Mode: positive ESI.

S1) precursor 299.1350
299.1345 100 C12H19N4O5+ (precursor)
122.0716 19 C6H8N3+
181.1088 18 C8H13N4O+
123.0795 12 C6H9N3+•
281.1246 12 C12H17N4O4+
209.1031 5 C9H13N4O2+
81.0454 4 C4H5N2+
221.1041 3 C10H13N4O2+
216.9507 3
263.1141 3 C12H15N4O3+
84.0811 3 C5H10N+
239.1140 2 C10H15N4O3+
164.0821 2 C8H10N3O+
100.0762 2 C5H10NO+
234.9601 2
151.0974 2
139.0977 2 C6H11N4+
101.0601 2 C5H9O2+
199.1067 2
149.0814 1 C6H13O4+
Interpretation: C12H19N4O5+; most likely C12H18N4O5 as [M+H]+. No structure assigned. RT 58 s.

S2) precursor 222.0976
138.0551 100 C7H8NO2+
128.0709 79 C6H10NO2+
176.0742 69
126.0553 67 C6H8NO2+
98.9759 66
144.0658 65 C6H10NO3+
116.9863 47
186.0762 38 C8H12NO4+
133.0321 32
134.9967 27
204.0870 25 C8H14NO5+
84.0451 25 C4H6NO+
88.0400 24 C3H6NO2+
158.0127 23
168.0657 22 C8H10NO3+
140.0019 18
98.0606 16 C5H8NO+
96.0449 16 C5H6NO+
162.0580 9
97.0291 6 C5H5O2+
127.0391 6 C6H7O3+
130.0502 5 C5H8NO3+
222.0979 5 C8H16NO6+ (precursor)
114.0552 5 C5H8NO2+
87.0269 4
176.1104 4
112.0762 4 C6H10NO+
109.0288 3
Interpretation: C8H16NO6+; most likely C8H15NO6 as [M+H]+. No structure assigned. Class: Organooxygen compounds. RT 62 s.
Possible structures for C8H15NO6 [M+H]+ (probability): N-Acetyl-D-Mannosamine, CC(=O)NC(C=O)C(O)C(O)C(O)CO: 0.09 | N-acetylglucosamine, CC(=O)NC1C(O)OC(CO)C(O)C1O: 0.03 | something else: 0.88

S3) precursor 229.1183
212.0919 100 C10H14NO4+
184.0971 39 C9H14NO3+
116.0712 11 C5H10NO2+
114.0554 9 C5H8NO2+
86.0607 5 C4H8NO+
229.1189 3 C10H17N2O4+ (precursor)
Interpretation: C10H17N2O4+; most likely C10H16N2O4 as [M+H]+. No structure assigned. RT 133 s.
Possible structures for C10H16N2O4 [M+H]+ (probability): NC(=O)CCCC(=O)N1CCCC1C(=O)O (in silico): 0.22 | CC(CC(N)=O)C(=O)N1CCCC1C(=O)O: 0.05 | something else: 0.73

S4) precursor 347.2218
165.0912 100 C10H13O2+
203.1067 53 C13H15O2+
329.2110 37 C21H29O3+
347.2201 21 C21H31O4+ (precursor)
177.0921 15 C11H13O2+
311.2016 15 C21H27O2+
217.1232 14 C14H17O2+
306.1448 12
205.1233 12 C13H17O2+
149.0970 12 C10H13O+
191.1077 11 C12H15O2+
177.1282 11 C12H17O+
189.0919 11 C12H13O2+
175.1127 10 C12H15O+
159.1178 10 C12H15+
199.1126 10 C14H15O+
231.1384 9 C15H19O2+
306.1750 8
296.1776 8
81.0708 7 C6H9+
135.1174 7 C10H15+
93.0706 7 C7H9+
189.1284 7 C13H17O+
306.1138 6
293.1915 6 C21H25O+
301.1799 6 C19H25O3+
107.0862 5 C8H11+
95.0859 5 C7H11+
Interpretation: Ion formula C21H31O4+; adduct and structure open. RT 466 s.

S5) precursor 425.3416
165.0912 100 C10H13O2+
372.2985 30
425.3408 20 C29H45O2+ (precursor)
81.0707 14 C6H9+
109.1019 13 C8H13+
95.0864 11 C7H11+
217.1233 10 C14H17O2+
137.0968 8 C9H13O+
306.2070 7
137.1331 6 C10H17+
175.0758 6 C11H11O2+
306.2351 6
306.1773 6
149.1336 5 C11H17+
205.1226 5 C13H17O2+
149.0957 4 C10H13O+
191.1079 4 C12H15O2+
245.1550 4 C16H21O2+
135.1173 4 C10H15+
83.0863 4 C6H11+
177.0929 4
151.0751 4
401.2907 3
331.7525 3
Interpretation: C29H45O2+; most likely C29H44O2 as [M+H]+. No structure assigned. Class: Prenol lipids. RT 489 s.
Possible structures (probability): alpha-Tocotrienol, CC(C)=CCCC(C)=CCCC(C)=CCCC1(C)CCc2c(C)c(O)c(C)c(C)c2O1 as [M+H]+: 0.37 | C=C(CCC=C(C)CCC=C(C)CCC=C(C)C)CCc1c(C)c(O)c(C)c(C)c1O as [M+H]+: 0.07 | 13'-carboxy-alpha-tocopherol, Cc1c(C)c2c(c(C)c1O)CCC(C)(CCCC(C)CCCC(C)CCCC(C)C(=O)O)O2 as [M+H-2H2O]+: 0.04 | something else: 0.52

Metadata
Species: Mus musculus
Mass spectrometer: Q Exactive
Material: feces
Health: healthy
Method: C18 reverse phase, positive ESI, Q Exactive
Extract: methanol-water (4:1)
Study: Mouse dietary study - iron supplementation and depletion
